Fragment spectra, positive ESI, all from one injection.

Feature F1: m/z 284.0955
#1 56.0500=165 (C3H6N+)
#2 74.0240=150 (C2H4NO2+)
#3 75.0266=82 (C3H7S+)
#4 91.0543=156 (C7H7+)
#5 102.0550=41 (C4H8NO2+)
#6 144.0809=36
#7 149.0268=58 (C5H9O3S+)
#8 166.0534=258 (C5H12NO3S+)
#9 174.0915=390 (C11H12NO+)
#10 220.0971=999 (C12H14NO3+ (loss of CH4OS))
#11 266.0842=25
#12 284.0954=28 (precursor)
Interpretation: C13H18NO4S+; most likely C13H17NO4S as [M+H]+. No structure assigned. Estimated probability 0.99. RT 2.1 min.
Candidates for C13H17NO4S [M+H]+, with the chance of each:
  4-methylsulfinyl-2-[(2-phenylacetyl)amino]butanoic acid, CS(=O)CCC(NC(=O)Cc1ccccc1)C(=O)O (in silico), p=0.22
  other, p=0.78

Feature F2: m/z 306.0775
#1 70.0655=34
#2 86.0602=196 (C4H8NO+)
#3 86.0966=29
#4 87.0635=76
#5 96.0055=23
#6 102.0549=21
#7 116.0707=22
#8 120.0812=22
#9 124.0368=40
#10 136.0617=28
#11 142.0297=40
#12 146.0812=132 (C6H12NO3+)
#13 147.0847=103 (C7H15OS+)
#14 158.0578=38
#15 159.0421=28
#16 174.0548=23
#17 177.0328=29
#18 188.0357=80 (C5H11NNaO3S+)
#19 198.0895=22
#20 215.0553=253 (C10H10NNaO3+•)
#21 242.0790=999 (C12H13NNaO3+ (loss of CH4OS))
#22 288.0671=27
#23 288.1139=30
#24 306.0771=665 (precursor)
Interpretation: C13H17NNaO4S+; most likely C13H17NO4S as [M+Na]+. No structure assigned. Likely class: Carboxylic acids and derivatives. This ion alone may not settle the call. Estimated probability 0.93. RT 2.1 min.

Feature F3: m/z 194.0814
#1 58.0657=88 (C3H8N+)
#2 76.0396=631 (C2H6NO2+)
#3 91.0543=999 (C7H7+ benzyl/tropylium)
#4 135.0441=300 (C8H7O2+ (loss of C2H5NO))
#5 194.0804=48 (precursor)
Interpretation: Best structure, with high confidence: Phenylacetylglycine, O=C(O)CNC(=O)Cc1ccccc1 (C10H11NO3, [M+H]+). Likely class: Carboxylic acids and derivatives. Estimated probability 0.93. RT 2.0 min.
Candidates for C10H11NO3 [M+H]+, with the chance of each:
  Phenylacetylglycine, O=C(O)CNC(=O)Cc1ccccc1, p=0.93
  other, p=0.07

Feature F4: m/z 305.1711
#1 58.0656=49 (C3H8N+)
#2 70.0654=79 (C4H8N+)
#3 74.0604=21
#4 83.0494=35
#5 86.0602=999 (C4H8NO+)
#6 86.0965=49 (C5H12N+)
#7 116.0707=118 (C5H10NO2+)
#8 128.0706=125 (C6H10NO2+)
#9 130.0864=85 (C6H12NO2+)
#10 132.1019=36
#11 146.0812=920 (C6H12NO3+)
#12 156.0655=67 (C7H10NO3+)
#13 202.0436=24
#14 232.0971=26
#15 241.1551=29
#16 245.1496=33
#17 259.1661=52 (C12H23N2O4+ (loss of CH2O2))
#18 261.1183=21
#19 273.1236=32
#20 287.1610=78 (C13H23N2O5+ (loss of H2O))
#21 305.1711=127 (precursor)
Interpretation: C13H25N2O6+; most likely C13H24N2O6 as [M+H]+. No structure assigned. Likely class: Carboxylic acids and derivatives. Estimated probability 0.96. RT 2.0 min.

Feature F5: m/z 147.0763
#1 56.0501=28
#2 59.0609=189 (C2H7N2+ (loss of C3H4O3))
#3 60.0449=28
#4 83.0606=42 (C4H7N2+ (loss of CH2O2 + H2O))
#5 84.0446=293 (C4H6NO+ (loss of CH5NO2))
#6 84.0810=22
#7 86.0966=41
#8 87.0999=93
#9 88.0395=381 (C3H6NO2+ (loss of C2H5NO))
#10 91.0544=75
#11 100.0394=27
#12 101.0711=372 (C4H9N2O+ (loss of CH2O2))
#13 102.0550=35
#14 105.0650=167 (C3H9N2O2+ (loss of C2H2O))
#15 119.0493=33
#16 119.0857=146
#17 129.0667=24
#18 130.0500=999 (C5H8NO3+ (loss of NH3))
#19 147.0794=111
Interpretation: C5H11N2O3+; most likely C5H10N2O3 as [M+H]+. No structure assigned. Estimated probability 0.94. RT 2.1 min.
Candidates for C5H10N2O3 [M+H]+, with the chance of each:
  CC(=O)NCC(N)C(=O)O, p=0.40
  2-acetamido-3-aminopropanoic acid, CC(=O)NC(CN)C(=O)O, p=0.18
  other, p=0.42

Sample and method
Source given for the study: environmental samples
Acquired on: Q Exactive
Study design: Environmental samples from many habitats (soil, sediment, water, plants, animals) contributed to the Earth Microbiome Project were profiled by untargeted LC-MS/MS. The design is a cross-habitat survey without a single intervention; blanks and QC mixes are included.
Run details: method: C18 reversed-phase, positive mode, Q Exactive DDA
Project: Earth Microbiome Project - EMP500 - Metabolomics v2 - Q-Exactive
